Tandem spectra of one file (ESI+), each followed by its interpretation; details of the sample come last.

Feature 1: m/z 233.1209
strong, over 15%	93.070 [C7H9+] 97.065 [C6H9O+] 111.044 [C6H7O2+] 111.081 [C7H11O+] 115.075 [C6H11O2+] 129.055 [C6H9O3+] 139.075 [C8H11O2+] 153.091 [C9H13O2+] 233.120 [C11H21O3S+ precursor]
weak, up to 15%	79.055 [C6H7+] 81.070 [C6H9+] 83.049 [C5H7O+] 87.044 [C4H7O2+] 91.054 [C7H7+] 95.049 [C6H7O+] 95.086 [C7H11+] 109.065 [C7H9O+] 120.081 121.065 [C8H9O+] 131.086 [C10H11+] 141.091 [C8H13O2+] 143.061 143.070 [C7H11O3+] 157.086 [C8H13O3+] 159.081 159.117 161.081 170.089 171.102 [C9H15O3+] 172.089 173.096 175.074 187.111 215.045 215.108 216.101
Annotation?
Precursor ion composition C11H21O3S+; no structure assigned. RT 2.7 min.

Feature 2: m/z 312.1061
strong, over 15%	312.106 [C12H19NNaO7+ precursor]
weak, up to 15%	86.096 [C5H12N+] 99.044 [C5H7O2+] 101.060 [C5H9O2+] 110.060 [C6H8NO+] 114.091 [C6H12NO+] 120.081 [C8H10N+] 124.076 [C7H10NO+] 127.039 [C6H7O3+] 136.076 [C8H10NO+] 166.072 178.122 192.102 [C11H14NO2+] 204.102 206.082 [C11H12NO3+] 208.097 [C11H14NO3+] 216.053 217.059 [C8H11NO6+•] 220.097 [C12H14NO3+] 232.097 234.077 [C12H12NO4+] 238.108 [C12H16NO4+] 248.091 248.128 250.109 252.124 266.103 266.140 276.084 276.123 294.094 [C12H17NNaO6+] 294.134 294.170 294.207 295.099 295.129
Best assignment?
Composition C12H19NNaO7+; not identified further. Class: Organooxygen compounds. Another ion of the same compound would help confirm this. Estimated probability 0.98. RT 2.7 min.

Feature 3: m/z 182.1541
strong, over 15%	81.070 [C6H9+] 123.117 [C9H15+] 133.101 [C10H13+] 151.112 [C10H15O+] 182.154 [C11H20NO+ precursor]
weak, up to 15%	79.054 [C6H7+] 84.081 91.054 [C7H7+] 93.070 [C7H9+] 95.049 95.086 105.070 [C8H9+] 107.086 [C8H11+] 108.081 109.101 [C8H13+] 123.081 132.044 136.076 150.091 150.103 164.070 164.107 164.126 164.141
Which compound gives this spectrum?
Composition C11H20NO+; not identified further. Estimated probability 1.00. RT 2.6 min.

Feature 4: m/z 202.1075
strong, over 15%	125.060 [C7H9O2+] 139.075 [C8H11O2+] 149.060 [C9H9O2+] 167.070 [C9H11O3+] 185.081 [C9H13O4+]
weak, up to 15%	83.049 97.029 97.065 [C6H9O+] 110.060 111.044 111.081 [C7H11O+] 113.060 120.057 121.065 [C8H9O+] 123.080 124.076 128.071 142.086 142.123 152.070 170.082 184.042 202.110
Identity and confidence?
Likely formula C9H12O4 ([M+NH4]+, ion C9H16NO4+). Estimated probability 0.96. RT 2.8 min.
Structure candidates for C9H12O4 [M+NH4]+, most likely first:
- 0.04 CC1(C2CCC(=O)O2)CCC(=O)O1 (in silico)
- 0.04 Buergerinin G, CC12CC3OC(=O)CC3(CCO1)O2
- 0.03 3-(3-acetyl-2-oxooxolan-3-yl)propanal, CC(=O)C1(CCC=O)CCOC1=O
- 0.89 none of these

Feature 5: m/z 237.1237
strong, over 15%	120.081 [C8H10N+] 166.086 [C9H12NO2+] 205.097 [C11H13N2O2+] 219.114 237.124 [C12H17N2O3+ precursor]
weak, up to 15%	86.097 [C5H12N+] 93.070 [C7H9+] 99.044 [C5H7O2+] 105.070 [C8H9+] 107.086 [C8H11+] 109.065 [C7H9O+] 119.086 [C9H11+] 121.065 [C8H9O+] 121.101 123.080 131.086 [C10H11+] 135.080 [C9H11O+] 136.062 145.101 [C11H13+] 149.060 [C9H9O2+] 149.096 [C10H13O+] 163.075 [C10H11O2+] 163.087 [C9H11N2O+] 173.096 175.123 [C11H15N2+] 177.091 [C11H13O2+] 177.103 [C10H13N2O+] 179.082 [C9H11N2O2+] 180.089 191.070 [C11H11O3+] 191.119 [C11H15N2O+] 192.102 [C11H14NO2+] 201.102 [C12H13N2O+] 219.079 219.150 220.097 [C12H14NO3+]
What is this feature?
Composition C12H17N2O3+; not identified further. Estimated probability 1.00. RT 2.7 min.

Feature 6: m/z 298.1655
strong, over 15%	88.039 [C3H6NO2+] 114.091 [C6H12NO+]
weak, up to 15%	89.060 133.086 195.123 [C8H19O5+] 238.128 298.167 [C15H24NO5+ precursor]
Identity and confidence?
Ion formula probably C15H24NO5+. Estimated probability 0.51. RT 2.7 min.

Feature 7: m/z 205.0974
strong, over 15%	146.060 [C9H8NO+] 188.071 [C11H10NO2+]
weak, up to 15%	118.065 [C8H8N+] 132.081 [C9H10N+] 144.081 [C10H10N+] 159.092 [C10H11N2+] 170.060 [C11H8NO+] 205.097 [C11H13N2O2+ precursor]
Identity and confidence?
Level 2: Tryptophan | C11H12N2O2 | [M+H]+ | c1(CC(N)C(=O)O)c[nH]c2ccccc12 Could also be O=C(O)CNCc1c[nH]c2ccccc12. Belongs to Indoles and derivatives. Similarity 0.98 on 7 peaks. Co-elutes with scan 5, which gives this ion as a fragment: possibly formed in the source. RT 2.7 min.

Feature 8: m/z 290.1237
strong, over 15%	126.055 [C6H8NO2+] 138.055 [C7H8NO2+] 144.066 [C6H10NO3+] 168.066 [C8H10NO3+]
weak, up to 15%	84.045 [C4H6NO+] 96.044 [C5H6NO+] 98.060 [C5H8NO+] 109.029 186.076 [C8H12NO4+]
What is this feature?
Composition C12H20NO7+; not identified further. Class: Organooxygen compounds. Estimated probability 1.00. RT 2.7 min.

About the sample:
Source given for the study: environmental samples
Mass spectrometer: Q Exactive
Preparation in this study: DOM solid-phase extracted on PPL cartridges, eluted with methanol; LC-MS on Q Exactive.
Setting: water depth 12 m
Extract: PPL solid-phase extraction, methanol
Material: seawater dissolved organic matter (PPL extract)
Project: DOM - Patagonia Fjord
Accession: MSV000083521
